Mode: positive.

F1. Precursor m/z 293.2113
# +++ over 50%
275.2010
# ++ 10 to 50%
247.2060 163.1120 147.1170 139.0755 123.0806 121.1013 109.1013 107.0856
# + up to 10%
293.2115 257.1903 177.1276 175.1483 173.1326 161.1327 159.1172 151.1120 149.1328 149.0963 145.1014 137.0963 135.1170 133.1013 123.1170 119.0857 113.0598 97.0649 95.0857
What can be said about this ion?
Composition C18H29O3+; not identified further. RT 9.8 min.
Peaks:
  95.0857 C7H11+
  97.0649 C6H9O+
  107.0856 C8H11+
  109.1013 C8H13+
  113.0598 C6H9O2+
  119.0857 C9H11+
  123.1170 C9H15+
  135.1170 C10H15+
  137.0963 C9H13O+
  139.0755 C8H11O2+
  145.1014 C11H13+
  147.1170 C11H15+
  149.0963 C10H13O+
  149.1328 C11H17+
  151.1120 C10H15O+
  159.1172 C12H15+
  161.1327 C12H17+
  163.1120 C11H15O+
  173.1326 C13H17+
  175.1483 C13H19+
  177.1276 C12H17O+
  247.2060 C17H27O+ (CH2O2 lost)
  257.1903 C18H25O+ (2 H2O lost)
  275.2010 C18H27O2+ (H2O lost)
  293.2115 C18H29O3+ (precursor)

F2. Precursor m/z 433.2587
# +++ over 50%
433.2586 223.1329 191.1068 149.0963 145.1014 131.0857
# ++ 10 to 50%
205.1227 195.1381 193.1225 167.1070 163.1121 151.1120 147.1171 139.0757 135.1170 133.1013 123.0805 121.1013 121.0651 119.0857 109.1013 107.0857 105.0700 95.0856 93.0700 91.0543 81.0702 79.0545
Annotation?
Composition C25H37O6+; not identified further. RT 9.8 min.
Peaks:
  79.0545 C6H7+
  81.0702 C6H9+
  91.0543 C7H7+
  93.0700 C7H9+
  95.0856 C7H11+
  105.0700 C8H9+
  107.0857 C8H11+
  109.1013 C8H13+
  119.0857 C9H11+
  121.0651 C8H9O+
  135.1170 C10H15+
  139.0757 C8H11O2+
  145.1014 C11H13+
  147.1171 C11H15+
  149.0963 C10H13O+
  151.1120 C10H15O+
  163.1121 C11H15O+
  167.1070 C10H15O2+
  191.1068 C12H15O2+
  193.1225 C12H17O2+
  195.1381 C12H19O2+
  205.1227 C13H17O2+
  223.1329 C13H19O3+
  433.2586 C25H37O6+ (precursor)

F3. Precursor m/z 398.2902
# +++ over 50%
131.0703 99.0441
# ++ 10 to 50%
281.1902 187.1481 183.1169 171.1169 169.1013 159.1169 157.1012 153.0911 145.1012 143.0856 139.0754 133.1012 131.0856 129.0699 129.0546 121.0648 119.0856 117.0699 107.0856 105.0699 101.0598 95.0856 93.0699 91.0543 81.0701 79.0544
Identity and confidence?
Composition C22H40NO5+; not identified further. RT 9.8 min.
Peaks:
  79.0544 C6H7+
  81.0701 C6H9+
  91.0543 C7H7+
  93.0699 C7H9+
  95.0856 C7H11+
  99.0441 C5H7O2+
  101.0598 C5H9O2+
  105.0699 C8H9+
  107.0856 C8H11+
  117.0699 C9H9+
  119.0856 C9H11+
  121.0648 C8H9O+
  129.0546 C6H9O3+
  129.0699 C10H9+
  131.0703 C6H11O3+
  139.0754 C8H11O2+
  143.0856 C11H11+
  145.1012 C11H13+
  153.0911 C9H13O2+
  157.1012 C12H13+
  159.1169 C12H15+
  169.1013 C13H13+
  171.1169 C13H15+
  183.1169 C14H15+
  187.1481 C14H19+
  281.1902 C20H25O+

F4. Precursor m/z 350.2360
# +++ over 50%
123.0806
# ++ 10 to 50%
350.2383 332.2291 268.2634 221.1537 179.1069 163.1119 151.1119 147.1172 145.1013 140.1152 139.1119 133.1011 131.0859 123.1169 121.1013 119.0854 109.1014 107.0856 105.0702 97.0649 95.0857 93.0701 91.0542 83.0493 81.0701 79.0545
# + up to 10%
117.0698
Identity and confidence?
Best formula C17H35NO4S as [M+H]+; not identified further. RT 9.8 min.
Peaks:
  79.0545 C6H7+
  81.0701 C6H9+
  83.0493 C5H7O+
  91.0542 C7H7+
  93.0701 C7H9+
  95.0857 C7H11+
  97.0649 C6H9O+
  105.0702 C8H9+
  107.0856 C8H11+
  109.1014 C8H13+
  117.0698 C9H9+
  119.0854 C9H11+
  123.1169 C9H15+
  139.1119 C9H15O+
  145.1013 C11H13+
  147.1172 C11H15+
  151.1119 C10H15O+
  163.1119 C11H15O+
  179.1069 C11H15O2+
  221.1537 C14H21O2+
  268.2634 C17H34NO+ (H2O3S lost)
  350.2383 C17H36NO4S+ (precursor)

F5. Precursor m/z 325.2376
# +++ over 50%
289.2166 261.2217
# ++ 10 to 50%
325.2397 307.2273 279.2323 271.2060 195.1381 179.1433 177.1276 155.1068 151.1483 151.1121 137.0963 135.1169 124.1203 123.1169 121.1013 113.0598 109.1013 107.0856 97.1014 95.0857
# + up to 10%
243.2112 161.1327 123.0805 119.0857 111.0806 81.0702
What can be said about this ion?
Likely formula C19H32O4 ([M+H]+, ion C19H33O4+). RT 9.9 min.
Peaks:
  81.0702 C6H9+
  95.0857 C7H11+
  97.1014 C7H13+
  107.0856 C8H11+
  109.1013 C8H13+
  111.0806 C7H11O+
  113.0598 C6H9O2+
  119.0857 C9H11+
  123.1169 C9H15+
  135.1169 C10H15+
  137.0963 C9H13O+
  151.1121 C10H15O+
  151.1483 C11H19+
  155.1068 C9H15O2+
  161.1327 C12H17+
  177.1276 C12H17O+
  179.1433 C12H19O+
  195.1381 C12H19O2+
  243.2112 C18H27+ (CH6O4 lost)
  261.2217 C18H29O+ (CH2O2 + H2O lost)
  271.2060 C19H27O+ (3 H2O lost)
  279.2323 C18H31O2+ (CH2O2 lost)
  289.2166 C19H29O2+ (2 H2O lost)
  307.2273 C19H31O3+ (H2O lost)
  325.2397 C19H33O4+ (precursor)

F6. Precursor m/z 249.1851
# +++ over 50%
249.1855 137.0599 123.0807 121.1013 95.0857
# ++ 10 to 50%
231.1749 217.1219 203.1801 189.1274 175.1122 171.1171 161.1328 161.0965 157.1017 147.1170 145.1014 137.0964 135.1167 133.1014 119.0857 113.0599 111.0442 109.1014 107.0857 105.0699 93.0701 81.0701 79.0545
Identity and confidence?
Composition C16H25O2+; not identified further. RT 9.9 min.
Peaks:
  79.0545 C6H7+
  81.0701 C6H9+
  93.0701 C7H9+
  95.0857 C7H11+
  105.0699 C8H9+
  107.0857 C8H11+
  109.1014 C8H13+
  111.0442 C6H7O2+
  113.0599 C6H9O2+
  119.0857 C9H11+
  135.1167 C10H15+
  137.0599 C8H9O2+
  137.0964 C9H13O+
  145.1014 C11H13+
  147.1170 C11H15+
  161.0965 C11H13O+ (C5H12O lost)
  161.1328 C12H17+ (C4H8O2 lost)
  171.1171 C13H15+ (C3H10O2 lost)
  175.1122 C12H15O+ (C4H10O lost)
  189.1274 C13H17O+ (C3H8O lost)
  203.1801 C15H23+ (CH2O2 lost)
  231.1749 C16H23O+ (H2O lost)
  249.1855 C16H25O2+ (precursor)

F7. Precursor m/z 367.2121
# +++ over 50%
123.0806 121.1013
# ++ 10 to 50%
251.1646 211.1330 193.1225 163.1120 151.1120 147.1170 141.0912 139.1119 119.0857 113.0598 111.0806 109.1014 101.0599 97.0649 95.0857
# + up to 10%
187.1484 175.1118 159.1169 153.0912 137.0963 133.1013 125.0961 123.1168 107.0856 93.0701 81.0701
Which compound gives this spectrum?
Composition C20H31O6+; not identified further. RT 9.9 min.
Peaks:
  81.0701 C6H9+
  93.0701 C7H9+
  95.0857 C7H11+
  97.0649 C6H9O+
  101.0599 C5H9O2+
  107.0856 C8H11+
  109.1014 C8H13+
  111.0806 C7H11O+
  113.0598 C6H9O2+
  119.0857 C9H11+
  123.1168 C9H15+
  125.0961 C8H13O+
  137.0963 C9H13O+
  139.1119 C9H15O+
  141.0912 C8H13O2+
  147.1170 C11H15+
  151.1120 C10H15O+
  153.0912 C9H13O2+
  159.1169 C12H15+
  163.1120 C11H15O+
  175.1118 C12H15O+
  187.1484 C14H19+
  193.1225 C12H17O2+
  211.1330 C12H19O3+
  251.1646 C15H23O3+

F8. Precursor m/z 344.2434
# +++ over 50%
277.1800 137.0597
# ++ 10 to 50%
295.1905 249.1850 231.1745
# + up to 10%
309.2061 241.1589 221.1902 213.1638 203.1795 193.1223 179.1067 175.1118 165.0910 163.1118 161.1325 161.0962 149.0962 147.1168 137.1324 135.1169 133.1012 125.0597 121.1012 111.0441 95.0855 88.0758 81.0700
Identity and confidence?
Composition C18H34NO5+; not identified further. RT 9.9 min.
Peaks:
  111.0441 C6H7O2+
  137.0597 C8H9O2+
  147.1168 C11H15+
  161.0962 C11H13O+
  203.1795 C15H23+
  231.1745 C16H23O+
  249.1850 C16H25O2+ (C2H9NO3 lost)
  277.1800 C17H25O3+ (CH9NO2 lost)
  295.1905 C17H27O4+ (CH7NO lost)
  309.2061 C18H29O4+ (H2O + NH3 lost)

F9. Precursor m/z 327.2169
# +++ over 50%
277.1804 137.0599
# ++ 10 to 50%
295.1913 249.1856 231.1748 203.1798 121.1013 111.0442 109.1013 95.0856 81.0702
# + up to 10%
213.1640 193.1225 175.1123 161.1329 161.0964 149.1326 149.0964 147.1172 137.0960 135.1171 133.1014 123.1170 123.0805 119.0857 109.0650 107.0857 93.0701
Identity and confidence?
Composition C18H31O5+; not identified further. RT 9.9 min.
Peaks:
  81.0702 C6H9+
  93.0701 C7H9+
  95.0856 C7H11+
  107.0857 C8H11+
  109.0650 C7H9O+
  109.1013 C8H13+
  111.0442 C6H7O2+
  119.0857 C9H11+
  123.1170 C9H15+
  135.1171 C10H15+
  137.0599 C8H9O2+
  137.0960 C9H13O+
  147.1172 C11H15+
  149.0964 C10H13O+
  149.1326 C11H17+
  161.0964 C11H13O+
  161.1329 C12H17+
  175.1123 C12H15O+
  193.1225 C12H17O2+
  203.1798 C15H23+
  213.1640 C16H21+
  231.1748 C16H23O+ (C2H8O4 lost)
  249.1856 C16H25O2+ (C2H6O3 lost)
  277.1804 C17H25O3+ (CH6O2 lost)
  295.1913 C17H27O4+ (CH4O lost)

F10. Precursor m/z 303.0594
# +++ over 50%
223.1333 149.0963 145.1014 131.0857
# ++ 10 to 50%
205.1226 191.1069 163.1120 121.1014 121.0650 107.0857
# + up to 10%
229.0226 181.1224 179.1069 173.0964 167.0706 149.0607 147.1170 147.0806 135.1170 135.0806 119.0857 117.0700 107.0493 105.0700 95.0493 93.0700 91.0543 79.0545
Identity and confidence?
Likely formula C13H19BrO3 ([M+H]+, ion C13H20BrO3+). RT 9.9 min.
Peaks:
  79.0545 C6H7+
  91.0543 C7H7+
  93.0700 C7H9+
  105.0700 C8H9+
  107.0493 C7H7O+
  107.0857 C8H11+
  119.0857 C9H11+
  121.0650 C8H9O+
  135.1170 C10H15+
  145.1014 C11H13+
  147.0806 C10H11O+
  149.0963 C10H13O+
  163.1120 C11H15O+
  167.0706 C9H11O3+
  173.0964 C12H13O+
  191.1069 C12H15O2+
  205.1226 C13H17O2+ (H3BrO lost)
  223.1333 C13H19O3+ (HBr lost)
  229.0226 C10H14BrO+ (C3H6O2 lost)

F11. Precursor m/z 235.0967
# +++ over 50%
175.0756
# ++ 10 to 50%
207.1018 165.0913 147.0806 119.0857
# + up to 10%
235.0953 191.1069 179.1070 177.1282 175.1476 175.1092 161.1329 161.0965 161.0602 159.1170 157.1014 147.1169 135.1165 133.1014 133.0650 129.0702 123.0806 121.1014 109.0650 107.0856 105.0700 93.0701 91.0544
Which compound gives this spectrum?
Level 3: related to the [M+H]+ ion of 5-Methylmellein, Cc1ccc(O)c2c1CC(C)OC2=O, with +C2H2O (+42.0106 Da). So [M+H]+ of C13H14O4. Treat the relationship as a lead only. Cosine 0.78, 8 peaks. RT 9.9 min.
Peaks:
  91.0544 C7H7+
  119.0857 C9H11+
  129.0702 C10H9+
  133.0650 C9H9O+
  147.0806 C10H11O+ (C3H4O3 lost)
  161.0965 C11H13O+ (C2H2O3 lost)
  165.0913 C10H13O2+ (C3H2O2 lost)
  175.0756 C11H11O2+ (C2H4O2 lost)
  207.1018 C12H15O3+ (CO lost)
  235.0953 C13H15O4+ (precursor)

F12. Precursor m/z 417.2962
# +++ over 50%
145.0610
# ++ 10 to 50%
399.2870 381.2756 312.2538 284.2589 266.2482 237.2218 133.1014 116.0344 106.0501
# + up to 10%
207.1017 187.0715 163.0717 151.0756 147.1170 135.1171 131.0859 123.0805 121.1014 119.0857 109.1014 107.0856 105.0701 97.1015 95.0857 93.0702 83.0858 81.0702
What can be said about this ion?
Likely formula C21H40N2O6 ([M+H]+, ion C21H41N2O6+). RT 9.9 min.
Peaks:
  81.0702 C6H9+
  83.0858 C6H11+
  93.0702 C7H9+
  95.0857 C7H11+
  97.1015 C7H13+
  105.0701 C8H9+
  106.0501 C3H8NO3+
  107.0856 C8H11+
  109.1014 C8H13+
  116.0344 C4H6NO3+
  119.0857 C9H11+
  135.1171 C10H15+
  145.0610 C5H9N2O3+
  147.1170 C11H15+
  151.0756 C9H11O2+
  163.0717 C5H11N2O4+
  187.0715 C7H11N2O4+
  207.1017 C12H15O3+
  237.2218 C16H29O+
  266.2482 C17H32NO+
  284.2589 C17H34NO2+
  312.2538 C18H34NO3+
  381.2756 C21H37N2O4+ (2 H2O lost)
Structure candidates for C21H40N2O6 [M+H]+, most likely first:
  CCCCCCCCCCCCCC(O)CC(=O)NCC(=O)NC(CO)C(=O)O (in silico) 0.15
  CC(C)CCCCCCCCCCC(O)CC(=O)NCC(=O)NC(CO)C(=O)O (in silico) 0.06
  none of these 0.79

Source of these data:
Sample origin: Pseudo-nitzschia cuspidata
Mass spectrometer: Q Exactive
Method: Q Exactive
Treatment: jasmonic acid
Project: 220420 PcuspJA EnvMetabOrbi
